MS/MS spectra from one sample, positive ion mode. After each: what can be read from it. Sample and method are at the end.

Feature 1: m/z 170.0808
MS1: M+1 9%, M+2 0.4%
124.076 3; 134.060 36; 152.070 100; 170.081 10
C8H11NO3, seen as [M+H]+; assigned to pyridoxine, Cc1ncc(CO)c(CO)c1O. Confidence 0.91. RT 5.4 min. Energy setting: 40.
Peak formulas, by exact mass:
134.060: C8H8NO+ (loss of 2 H2O)
152.070: C8H10NO2+ (loss of H2O)
170.081: precursor
Candidates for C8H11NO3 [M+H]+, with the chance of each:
91% pyridoxine, Cc1ncc(CO)c(CO)c1O
9% other

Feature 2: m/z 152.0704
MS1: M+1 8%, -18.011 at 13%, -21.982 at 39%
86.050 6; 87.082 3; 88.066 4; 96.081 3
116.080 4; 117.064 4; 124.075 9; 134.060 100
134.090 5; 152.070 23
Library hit: pyridoxine; C8H11NO3; [M+H-H2O]+; Cc1ncc(CO)c(CO)c1O. Compound class: Organoheterocyclic compounds > Pyridines and derivatives. RT 5.7 min. Energy setting: 40.
Peak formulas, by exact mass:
96.081: C6H10N+ (loss of C2O2)
124.075: C7H10NO+ (loss of CO)
134.060: C8H8NO+ (loss of H2O)
152.070: precursor

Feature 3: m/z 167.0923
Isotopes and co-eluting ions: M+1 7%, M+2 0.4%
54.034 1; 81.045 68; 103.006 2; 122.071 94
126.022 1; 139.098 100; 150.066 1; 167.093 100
Ion formula C7H11N4O+; adduct and structure open. Confidence 1.00. RT 6.0 min. Energy setting: 40.
Peak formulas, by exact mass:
81.045: C4H5N2+ (loss of C3H6N2O)
122.071: C6H8N3+ (loss of CH3NO)
139.098: C6H11N4+ (loss of CO)
167.093: precursor

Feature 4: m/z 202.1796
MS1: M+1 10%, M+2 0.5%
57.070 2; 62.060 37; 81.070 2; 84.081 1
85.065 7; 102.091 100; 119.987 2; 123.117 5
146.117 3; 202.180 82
[M+H]+, C11H23NO2, CC1(C)CC(O)CC(C)(C)N1CCO, 4-Hydroxy-1-(2-hydroxyethyl)-2,2,6,6-tetramethylpiperidine [level 2] Isomers are not excluded. RT 6.2 min. Energy setting: 40.
Peak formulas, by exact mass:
62.060: C2H8NO+
81.070: C6H9+
84.081: C5H10N+ tetrahydropyridinium (piperidine type)
85.065: C5H9O+
102.091: C5H12NO+
123.117: C9H15+ (loss of C2H9NO2)
146.117: C7H16NO2+ (loss of C4H8)
202.180: precursor

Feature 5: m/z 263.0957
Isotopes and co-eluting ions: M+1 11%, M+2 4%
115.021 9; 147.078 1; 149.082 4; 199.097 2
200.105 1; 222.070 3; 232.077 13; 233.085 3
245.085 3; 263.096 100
C12H14N4OS, seen as [M+H]+; assigned to Thiochrome, CC1=C(CCO)SC2=Nc3nc(C)ncc3CN21. Likely class: Diazines. Confidence 0.95. RT 6.3 min. Energy setting: 40.
Peak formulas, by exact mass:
115.021: C5H7OS+
149.082: C7H9N4+
199.097: C11H11N4+ (loss of CH4OS)
222.070: C10H12N3OS+ (loss of C2H3N)
232.077: C11H12N4S+•
233.085: C11H13N4S+ (loss of CH2O)
245.085: C12H13N4S+ (loss of H2O)
263.096: precursor
Candidates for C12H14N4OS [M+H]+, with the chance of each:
95% Thiochrome, CC1=C(CCO)SC2=Nc3nc(C)ncc3CN21
5% other

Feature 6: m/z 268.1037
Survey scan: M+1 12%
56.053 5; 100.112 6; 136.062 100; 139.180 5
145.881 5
Ion formula C10H14N5O4+; adduct and structure open. Confidence 0.94. RT 6.4 min. Energy setting: 40.
Peak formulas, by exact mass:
136.062: C5H6N5+
Candidates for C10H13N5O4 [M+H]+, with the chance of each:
12% 2-(hydroxymethyl)-5-(2-imino-1H-purin-9-yl)oxolane-3,4-diol, N=c1nc2c(c[nH]1)ncn2C1OC(CO)C(O)C1O
7% Adenosine, Nc1ncnc2c1ncn2C1OC(CO)C(O)C1O
4% 2-(6-aminopurin-9-yl)oxane-3,4,5-triol, Nc1ncnc2c1ncn2C1OCC(O)C(O)C1O
77% other

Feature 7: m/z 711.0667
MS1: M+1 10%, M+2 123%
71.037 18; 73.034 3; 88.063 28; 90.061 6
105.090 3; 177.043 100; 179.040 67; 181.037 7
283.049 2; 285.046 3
Unassigned. RT 6.6 min. Energy setting: 40.

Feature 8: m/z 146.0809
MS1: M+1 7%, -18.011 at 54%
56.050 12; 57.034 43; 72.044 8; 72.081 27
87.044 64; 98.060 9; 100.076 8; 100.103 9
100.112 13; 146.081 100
C6H12NO3+; most likely C6H11NO3 as [M+H]+. No structure assigned. Confidence 0.82. RT 6.6 min. Energy setting: 40.
Peak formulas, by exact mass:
56.050: C3H6N+ (loss of C3H6O3)
57.034: C3H5O+ (loss of C3H7NO2)
72.044: C3H6NO+ (loss of C3H6O2)
72.081: C4H10N+ (loss of C2H2O3)
87.044: C4H7O2+ (loss of C2H5NO)
98.060: C5H8NO+ (loss of CH4O2)
100.076: C5H10NO+ (loss of CH2O2)
146.081: precursor

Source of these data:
Organism or sample type: Mus musculus
Mass spectrometer: Thermo Q Exactive Orbitrap
Treatment: none (no isotopic labeling)
Strain: Rx-GFP knock-in EB5 embryonic stem cell line
Genotype: wild type
Extract: 80% methanol
Material: embryonic stem cell derived eye organoids
Run details: chromatography: HILIC; XBridge BEH Amide (100 x 3.0mm, 3.5um)
Study: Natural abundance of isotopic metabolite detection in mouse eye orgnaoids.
